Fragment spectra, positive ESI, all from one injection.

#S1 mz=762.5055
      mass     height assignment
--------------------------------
  120.9656        380
  145.9986         60
  164.0079        999 C2H8NNaO4P+
  182.0174         59 C2H10NNaO5P+
  263.2354         49
  439.2229        133
  457.2307         51
  599.5046        522 C39H67O4+ loss of C2H7NNaO4P
  600.5074        186
  601.5116         49
  621.4840        825
  622.4894        375
  623.4894         58
  639.4946         38
  719.4640        548 C39H69NaO8P+ loss of C2H5N
  720.4672        246
  721.4696         69
  762.5056        965 precursor
Which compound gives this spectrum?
Likely formula C41H74NO8P ([M+Na]+, ion C41H74NNaO8P+). Class: Glycerophospholipids. RT = 11.3 min

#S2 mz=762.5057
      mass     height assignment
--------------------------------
  120.9654        387
  145.9959         57 C2H6NNaO3P+
  164.0080        932 C2H8NNaO4P+
  439.2230        120
  573.4852        105
  574.4910         47
  575.5052         75 C37H67O4+ loss of C4H7NNaO4P
  599.5042        483 C39H67O4+ loss of C2H7NNaO4P
  600.5068        226
  601.5073         60
  621.4863        814
  622.4908        346
  623.4934         88
  639.5010         42
  719.4628        524 C39H69NaO8P+ loss of C2H5N
  720.4656        275
  721.4684         54
  762.5057        999 precursor
Annotation?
Likely formula C41H74NO8P ([M+Na]+, ion C41H74NNaO8P+). RT = 10.8 min

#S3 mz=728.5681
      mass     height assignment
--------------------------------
  259.2415        152  C19H31+
  272.2582        198 C16H34NO2+
  276.2682        999 C19H34N+
  277.2716        206
  294.2790        124 C19H36NO+
  310.2732         38
  338.3050         57 C21H40NO2+
  350.3055         44 C22H40NO2+
  368.3162        180 C22H42NO3+
  369.3208         50
  530.4938        335 C35H64NO2+ loss of C6H14O7
  531.4969        135
  532.5058         86 C35H66NO2+ loss of C6H12O7
  548.5046        227 C35H66NO3+ loss of C6H12O6
  549.5074         77
  599.5034         70 C39H67O4+ loss of C2H11NO5
  710.5566        128 C41H76NO8+ loss of H2O
  711.5620         62
What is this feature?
[M+H]+ of HexCer 35:2;O3, C41H77NO9. RT = 10.1 min

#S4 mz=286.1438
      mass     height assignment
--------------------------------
  112.0740         40 C6H10NO+ (piece *C(=O)N1CCCCC1)
  115.0533        185 C9H7+ loss of C8H13NO3
  135.0428        471 C8H7O2+ loss of C9H13NO
  136.0457         54
  138.0928         41
  143.0488        263 C10H7O+ loss of C7H13NO2
  151.0952         66
  171.0437        254 C11H7O2+ loss of C6H13NO
  173.0618         91
  174.0659         38
  192.8773         37
  201.0536        999 C12H9O3+ (piece *C(=O)C=CC=Cc1ccc2c(c1)OCO2)
  202.0562        207
  210.8841         74
  228.8936         55
  238.8851         43
  251.9089         53
  286.1451        114 precursor
Best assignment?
Level 2: Piperine | C17H19NO3 | [M+H]+ | O=C(C=CC=Cc1ccc2c(c1)OCO2)N1CCCCC1. RT = 10.2 min

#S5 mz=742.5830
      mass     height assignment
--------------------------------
  259.2403        181  C19H31+
  262.2526         75 C18H32N+
  276.2683        999 C19H34N+
  277.2703        200
  286.2735        194 C17H36NO2+
  290.2841        171 C20H36N+
  294.2768        102 C19H36NO+
  352.3218         61 C22H42NO2+
  382.3326        140 C23H44NO3+
  532.5101         50 C35H66NO2+
  544.5087        376 C36H66NO2+ loss of C6H14O7
  545.5111        135
  546.5225        109 C36H68NO2+ loss of C6H12O7
  562.5208        239 C36H68NO3+ loss of C6H12O6
  563.5222        121
  599.5052        101 C39H67O4+ loss of C3H13NO5
  724.5737        152 C42H78NO8+ loss of H2O
  725.5713         74
Identity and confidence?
[M+H]+ of HexCer 36:2;O3, C42H79NO9. RT = 10.4 min

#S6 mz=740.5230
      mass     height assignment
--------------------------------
   81.0668         43
  133.1006         36
  135.1150         34
  263.2374        122 C18H31O+
  306.2802         81 C20H36NO+
  337.2706         83 C21H37O3+
  599.5029        999 C39H67O4+ loss of C2H8NO4P
  600.5075        399
  601.5171         82 C39H69O4+ loss of C2H6NO4P
Best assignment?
PE 36:4, C41H74NO8P, [M+H]+; phosphatidylethanolamine by its class-specific fragments. RT = 12.4 min

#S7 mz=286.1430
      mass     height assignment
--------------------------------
  112.0755        122 C6H10NO+ (piece *C(=O)N1CCCCC1)
  115.0524        145 C9H7+ loss of C8H13NO3
  115.9637        104
  135.0428        476 C8H7O2+ loss of C9H13NO
  136.0482         65
  143.0475        227 C10H7O+ loss of C7H13NO2
  159.0458         79
  171.0433        161 C11H7O2+ loss of C6H13NO
  173.0582        131 C11H9O2+ (piece *C=CC=Cc1ccc2c(c1)OCO2)
  201.0549        999 C12H9O3+ (piece *C(=O)C=CC=Cc1ccc2c(c1)OCO2)
  202.0582        156
  210.8818         75
  228.8935         76
  230.8897         75
  233.9013         82
  238.8806         90
  256.8887         68
  286.1455        106 precursor
Identity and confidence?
Piperine, O=C(C=CC=Cc1ccc2c(c1)OCO2)N1CCCCC1; C17H19NO3, [M+H]+. No standard was run. Class: Benzodioxoles. RT = 10.5 min.
Ranked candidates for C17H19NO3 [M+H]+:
- 91% Piperine, O=C(C=CC=Cc1ccc2c(c1)OCO2)N1CCCCC1
- 9% something else

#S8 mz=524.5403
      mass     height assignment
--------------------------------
  256.2633        314 C16H34NO+
  268.3006        999 C18H38N+
  269.3017        214
  286.3117         82 C18H40NO+
  381.3368         53
  506.5301        158 C34H68NO+ loss of H2O
  507.5268         88
  522.5947        339
Which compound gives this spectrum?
Likely formula C34H69NO2 ([M+H]+, ion C34H70NO2+). RT = 12.3 min.
Ranked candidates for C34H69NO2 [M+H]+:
- 30% N-[(2S,3R)-3-hydroxyoctadecan-2-yl]hexadecanamide, CCCCCCCCCCCCCCCC(=O)NC(C)C(O)CCCCCCCCCCCCCCC
- 70% something else

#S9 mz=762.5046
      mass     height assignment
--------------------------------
  120.9649        363
  145.9955         44
  164.0072        997 C2H8NNaO4P+
  182.0176         45 C2H10NNaO5P+
  263.2361         67 C18H31O+
  439.2213        139
  599.5038        514 C39H67O4+ loss of C2H7NNaO4P
  600.5063        219
  601.5074         63
  621.4843        895
  622.4885        406
  623.4955         85
  639.4924         51
  719.4621        553 C39H69NaO8P+ loss of C2H5N
  720.4636        232
  721.4720         56
  760.6138         53
  762.5038        999 precursor
Best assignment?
Likely formula C41H74NO8P ([M+Na]+, ion C41H74NNaO8P+). Class: Glycerophospholipids. RT = 13.1 min

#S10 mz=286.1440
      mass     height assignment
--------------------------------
  112.0745         36 C6H10NO+ loss of C11H10O2
  115.0535        164 C9H7+ loss of C8H13NO3
  115.9617         36
  131.0503         35
  135.0434        490 C8H7O2+ loss of C9H13NO
  136.0475         31
  138.0927         49
  143.0478        297 C10H7O+ loss of C7H13NO2
  144.0514         42
  159.0445         62 C10H7O2+ loss of C7H13NO
  171.0443        164 C11H7O2+ loss of C6H13NO
  173.0581         99 C11H9O2+ loss of C6H11NO
  201.0543        999 C12H9O3+ loss of C5H11N
  202.0578        148
  210.8815         48
  228.8956         47
  230.8900         40
  286.1418        135 precursor
Annotation?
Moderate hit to Piperine, O=C(C=CC=Cc1ccc2c(c1)OCO2)N1CCCCC1; C17H19NO3 as [M+H]+. The formula is firmer than the structure. (Alkaloids and derivatives). RT = 10.6 min

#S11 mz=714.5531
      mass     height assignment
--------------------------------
  245.2256         91  C18H29+
  258.2423        178 C15H32NO2+
  259.2421        184  C19H31+
  262.2527        522 C18H32N+
  263.2563        105
  272.2581         84 C16H34NO2+
  276.2684        999 C19H34N+
  277.2713        226
  294.2790        113 C19H36NO+
  354.3005        132 C21H40NO3+
  368.3164         71 C22H42NO3+
  516.4775        402 C34H62NO2+ loss of C6H14O7
  517.4815        168
  518.4903         94 C34H64NO2+ loss of C6H12O7
  534.4897        275 C34H64NO3+ loss of C6H12O6
  535.4915        107
  696.5433        116 C40H74NO8+ loss of H2O
  697.5458         71
What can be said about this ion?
Likely formula C40H75NO9 ([M+H]+, ion C40H76NO9+). Class: Sphingolipids. RT = 9.9 min

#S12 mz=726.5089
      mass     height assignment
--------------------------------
   95.0854        143   C7H11+
  107.0860         67   C8H11+
  109.1016        155   C8H13+
  148.9965        111
  149.1347         60
  155.0105         55 C3H8O5P+
  183.0439         71 C12H7O2+
  263.2371        186 C18H31O+
  306.2758         90 C20H36NO+
  337.2736        192 C21H37O3+
  585.4888        977 C38H65O4+ loss of C2H8NO4P
  586.4896        536 C34H69NO4P+ loss of C6H4O4
  587.4955        108
  597.4842         83
  599.5027        999 C39H67O4+ loss of CH6NO4P
  600.5083        422
  601.5143        109
  723.4961         59
What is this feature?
phosphatidylethanolamine; PE 35:4; C40H72NO8P; [M+H]+. RT = 10.5 min

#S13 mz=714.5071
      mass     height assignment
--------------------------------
   95.0847         46   C7H11+
  120.9638         26
  121.1002         31
  123.1138         33
  149.1315         25
  164.0077         70
  184.0724         31
  237.2191         58 C16H29O+
  263.2354         47 C18H31O+
  306.2769         44 C20H36NO+
  548.4727         35
  570.4564         50 C33H65NO4P+ loss of C6H8O4
  571.4674         25
  573.4883        999 C37H65O4+ loss of C2H8NO4P
  574.4916        426
  575.4933        100
  668.4280         28
  711.4792         53
Which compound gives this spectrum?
Level 3: PE 34:3 | C39H72NO8P | [M+H]+. RT = 10.5 min

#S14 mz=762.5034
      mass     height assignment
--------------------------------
  120.9657        447
  145.9978         53 C2H6NNaO3P+
  164.0077        794 C2H8NNaO4P+
  182.0200         51
  263.2404         89
  439.2230         98
  498.3787         70
  599.5061        387 C39H67O4+ loss of C2H7NNaO4P
  600.5095        221
  601.5166         46
  621.4865        831
  622.4886        404
  623.4876         46
  719.4624        436 C39H69NaO8P+ loss of C2H5N
  720.4668        185
  721.4701         59
  760.6099        149
  762.5061        999 precursor
Identity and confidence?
Likely formula C41H74NO8P ([M+Na]+, ion C41H74NNaO8P+). Class: Glycerophospholipids. RT = 13.0 min

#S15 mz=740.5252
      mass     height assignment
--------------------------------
  133.1009         30
  137.1310         37
  263.2390        114
  306.2772         56 C20H36NO+
  307.2796         30
  337.2722         97 C21H37O3+
  338.2830         36
  599.5045        999 C39H67O4+ loss of C2H8NO4P
  600.5080        445
  601.5002         79
Which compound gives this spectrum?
Lipid: PE 36:4 (C41H74NO8P, [M+H]+). RT = 12.4 min

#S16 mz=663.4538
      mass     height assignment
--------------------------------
  383.1394         58 C22H24O4P+
  439.2036        311 C26H32O4P+
  440.2050         91
  495.1798         26
  495.2657        999 C30H40O4P+ loss of C12H24
  496.2706        305
  497.2687         41
  551.3278        852 C34H48O4P+ loss of C8H16
  552.3317        360
  553.3337         70
  607.3127         28
  607.3930        519 C38H56O4P+ loss of C4H8
  608.3938        257
  609.3975         40
  663.4545        230 precursor
Which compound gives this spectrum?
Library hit: Tris(2,4-di-tert-butylphenyl)phosphate; C42H63O4P; [M+H]+; CC(C)(C)c1ccc(OP(=O)(Oc2ccc(C(C)(C)C)cc2C(C)(C)C)Oc2ccc(C(C)(C)C)cc2C(C)(C)C)c(C(C)(C)C)c1. Class: Organic acids and derivatives / Organic phosphoric acids and derivatives. RT = 11.8 min

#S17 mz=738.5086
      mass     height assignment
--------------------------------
   93.0695         34
  107.0852         26
  109.1001         28
  123.1190         32
  135.1169         35
  147.1138         24
  149.1288         37
  184.0733         38
  245.2263         22
  263.2369         56 C18H31O+
  306.2778         38
  335.2583         34
  337.2725         47 C21H37O3+
  597.4874        999 C39H65O4+ loss of C2H8NO4P
  598.4927        427
  599.4991        325 C39H67O4+ loss of C2H6NO4P
  600.5076         68
  601.5178         34
Annotation?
Level 3: PE 36:5 | C41H72NO8P | [M+H]+. RT = 10.1 min

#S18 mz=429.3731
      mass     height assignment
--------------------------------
  135.0815         37
  135.1163         33
  149.0952        116 C10H13O+
  163.1113        123 C11H15O+
  164.0815         85
  165.0891        999 C10H13O2+
  166.0944        144
  173.1329         31
  175.1090         38
  177.0878        207
  190.0959         42
  191.1077        144
  204.1125         26
  205.1209        219 C13H17O2+
  219.1359         76 C14H19O2+
  233.1519         28
  247.1707         26
  429.3741        175 precursor
What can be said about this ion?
Ion formula C29H49O2+; adduct and structure open. Class: Prenol lipids. RT = 10.3 min.
Ranked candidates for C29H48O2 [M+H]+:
- 26% Cc1c(C)c2c(c(C)c1O)CCC(C)(C=CCC(C)CCCC(C)CCCC(C)C)O2
- 74% something else

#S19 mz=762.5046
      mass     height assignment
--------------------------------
  101.0699         54
  120.9655        349
  145.9966         50 C2H6NNaO3P+
  164.0073        999 C2H8NNaO4P+
  182.0178         55 C2H10NNaO5P+
  263.2367         73 C18H31O+
  439.2231         97
  599.5043        462 C39H67O4+ loss of C2H7NNaO4P
  600.5062        202
  601.5132         42
  621.4845        754
  622.4864        354
  623.4907         68
  639.4951         45
  719.4627        519 C39H69NaO8P+ loss of C2H5N
  720.4658        225
  721.4739         36
  762.5062        929 precursor
Best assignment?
Likely formula C41H74NO8P ([M+Na]+, ion C41H74NNaO8P+). RT = 11.9 min

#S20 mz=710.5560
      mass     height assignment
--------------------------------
  247.2411         29
  259.2421        113  C19H31+
  260.2441         27
  272.2597        119 C16H34NO2+
  276.2677        999 C19H34N+
  277.2712        200
  294.2777        112 C19H36NO+
  310.2675         31
  338.3030         39
  350.3036         47 C22H40NO2+
  368.3163         91 C22H42NO3+
  530.4930        271 C35H64NO2+ loss of C6H12O6
  531.4974        101
  532.5105        110 C35H66NO2+ loss of C6H10O6
  533.5132         26
  548.4966         50 C35H66NO3+ loss of C6H10O5
  571.4678         51
  710.5576        115 precursor
Which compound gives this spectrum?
Ion formula C41H76NO8+; adduct and structure open. RT = 10.1 min

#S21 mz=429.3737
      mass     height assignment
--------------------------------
  109.0992         43   C8H13+
  137.0933         55
  149.0968        180 C10H13O+
  163.1129        151
  164.0818         86
  165.0903        999 C10H13O2+
  166.0937        148
  175.1093         51 C12H15O+
  177.0907        207 C11H13O2+
  177.1288         51
  187.1161         43
  191.1061        181 C12H15O2+
  201.1272         47 C14H17O+
  205.1220        228 C13H17O2+
  219.1395         61
  233.1512         67 C15H21O2+ loss of C14H28
  289.2117         51
  429.3715        153 precursor
Identity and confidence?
Ion formula C29H49O2+; adduct and structure open. RT = 13.2 min.
Ranked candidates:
- 12% Cc1c(C)c2c(c(C)c1O)C=CC(C)(CCCC(C)CCCC(C)CCCC(C)C)O2 as [M+H]+
- 9% Tocopherylquinone, CC1=C(C)C(=O)C(CCC(C)(O)CCCC(C)CCCC(C)CCCC(C)C)=C(C)C1=O as [M+H-H2O]+
- 4% Cc1c(C)c2c(c(C)c1O)CCC(C)(CCCC(C)CCCC(C)CCCC(C)(C)O)O2 as [M+H-H2O]+
- 3% 13-hydroxy-alpha-tocopherol, Cc1c(C)c2c(c(C)c1O)CCC(C)(CCCC(C)CCCC(C)CCCC(C)CO)O2 as [M+H-H2O]+
- 72% something else

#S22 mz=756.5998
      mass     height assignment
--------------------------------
  184.0730        202
  247.2410         43  C18H31+
  259.2420        166  C19H31+
  276.2683        999 C19H34N+
  277.2717        198
  294.2789        125 C19H36NO+
  300.2892        211 C18H38NO2+
  366.3368         54 C23H44NO2+
  378.3358         47 C24H44NO2+
  396.3479        150 C24H46NO3+
  397.3498         50
  558.5251        326 C37H68NO2+ loss of C6H14O7
  559.5295        149
  560.5392         87 C37H70NO2+ loss of C6H12O7
  576.5351        184 C37H70NO3+ loss of C6H12O6
  577.5394         68
  738.5894        118 C43H80NO8+ loss of H2O
  739.5919         62
Which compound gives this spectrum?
Likely formula C43H81NO9 ([M+H]+, ion C43H82NO9+). Class: Sphingolipids. RT = 10.7 min

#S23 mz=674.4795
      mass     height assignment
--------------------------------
  319.2275         50
  335.2146         50
  337.2773         56
  533.4575        999 C34H61O4+ loss of C2H8NO4P
  534.4622        405
  535.4627         61
  575.5049         98
  671.4885        612
  672.4862        204
Identity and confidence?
Likely formula C36H68NO8P ([M+H]+, ion C36H69NO8P+). Class: Glycerophospholipids. RT = 10.0 min

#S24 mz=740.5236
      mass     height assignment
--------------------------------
   95.0835         47
  123.1169         47   C9H15+
  133.0974         30
  135.1169         36
  151.1478         24
  161.1362         24
  163.1475         48  C12H19+
  245.2207         27
  263.2368        134 C18H31O+
  306.2788         55 C20H36NO+
  307.2870         53
  337.2729         66 C21H37O3+
  338.2766         28
  599.5042        999 C39H67O4+ loss of C2H8NO4P
  600.5085        424
  601.5098         98
Best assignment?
Lipid: PE 36:4 (C41H74NO8P, [M+H]+). RT = 13.0 min

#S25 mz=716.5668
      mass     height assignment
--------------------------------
  252.2679        175 C17H34N+
  253.2721         52
  264.2683        999 C18H34N+
  265.2687        138
  272.2570         40
  282.2787        141 C18H36NO+
  506.4913         98 C33H64NO2+
  507.4959         43
  518.4944        238 C34H64NO2+ loss of C6H14O7
  519.4962         85
  520.5040         77 C34H66NO2+ loss of C6H12O7
  536.5042        192 C34H66NO3+ loss of C6H12O6
  537.5046         78
  573.4911         97
  575.4989         84 C37H67O4+ loss of C3H11NO5
  698.5603         91
  713.4996         74
  713.9893         42
Which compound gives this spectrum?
Likely formula C40H77NO9 ([M+H]+, ion C40H78NO9+). Class: Sphingolipids. RT = 10.3 min

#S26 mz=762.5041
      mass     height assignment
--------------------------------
  120.9648        504
  138.9761         54
  145.9957         77 C2H6NNaO3P+
  164.0077        937 C2H8NNaO4P+
  182.0168         41 C2H10NNaO5P+
  263.2406         59
  439.2240        131
  440.2320         36
  457.2304         69
  599.5038        572 C39H67O4+ loss of C2H7NNaO4P
  600.5078        342
  621.4855        850
  622.4872        375
  623.4930         74
  719.4637        519 C39H69NaO8P+ loss of C2H5N
  720.4642        273
  721.4701         65
  762.5060        999 precursor
Identity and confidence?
Likely formula C41H74NO8P ([M+Na]+, ion C41H74NNaO8P+). Class: Glycerophospholipids. RT = 11.9 min

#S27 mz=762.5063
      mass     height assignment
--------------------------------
  120.9654        376
  145.9953         41
  164.0076        999 C2H8NNaO4P+
  182.0194         35
  263.2371         47 C18H31O+
  439.2254         95
  457.2335         66
  599.5023        537
  600.5046        208
  601.5089         47
  621.4833        805
  622.4859        422
  623.4933         72
  719.4600        591 C39H69NaO8P+ loss of C2H5N
  720.4671        261
  721.4706         64
  760.6099         98
  762.5056        970 precursor
What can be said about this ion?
Likely formula C41H74NO8P ([M+Na]+, ion C41H74NNaO8P+). Class: Glycerophospholipids. RT = 13.1 min

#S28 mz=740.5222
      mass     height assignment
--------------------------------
   95.0851         30
  109.1001         24
  121.0990         22
  123.1162         20
  135.1171         25
  245.2250         24
  263.2359        107 C18H31O+
  306.2793         67 C20H36NO+
  307.2835         29
  337.2760         63
  599.4124         23
  599.5042        999 C39H67O4+ loss of C2H8NO4P
  600.5070        398
  601.5137        102 C39H69O4+ loss of C2H6NO4P
Which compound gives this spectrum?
PE 36:4, C41H74NO8P, [M+H]+; phosphatidylethanolamine by its class-specific fragments. RT = 11.9 min

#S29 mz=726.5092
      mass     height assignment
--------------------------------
   95.0855         81   C7H11+
  109.1013         47   C8H13+
  123.1159         46   C9H15+
  148.9994         69 C4H6O4P+
  183.0402         61 C5H12O5P+
  245.2229         73  C18H29+
  263.2365        154 C18H31O+
  337.2737        240 C21H37O3+
  585.4893        785 C38H65O4+ loss of C2H8NO4P
  586.4910        261
  587.4919        112
  597.4940         71
  599.4126         58
  599.5034        999 C39H67O4+ loss of CH6NO4P
  600.5057        382
  601.5091        142
  723.4764         66
  724.4973         51
Identity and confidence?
Lipid: PE 35:4 (C40H72NO8P, [M+H]+). RT = 10.6 min

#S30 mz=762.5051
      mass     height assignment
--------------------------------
  120.9656        346
  145.9965         47 C2H6NNaO3P+
  164.0075        999 C2H8NNaO4P+
  182.0179         44 C2H10NNaO5P+
  263.2365         41 C18H31O+
  439.2211        125
  457.2331         40
  599.5035        496
  600.5077        188
  601.5107         46
  621.4861        797
  622.4886        351
  623.4896         73
  639.4997         39
  719.4608        512 C39H69NaO8P+ loss of C2H5N
  720.4656        223
  721.4701         49
  762.5052        908 precursor
Best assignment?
Likely formula C41H74NO8P ([M+Na]+, ion C41H74NNaO8P+). Class: Glycerophospholipids. RT = 13.1 min

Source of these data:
Source given for the study: food metagenome
Mass spectrometer: maXis
Preparation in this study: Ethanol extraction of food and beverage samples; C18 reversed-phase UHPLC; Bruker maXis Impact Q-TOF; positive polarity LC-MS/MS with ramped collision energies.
Material: food and beverage
Method: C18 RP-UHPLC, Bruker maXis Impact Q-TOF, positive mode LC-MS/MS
Extract: ethanol
Study: Global Foodomics dataset 3500
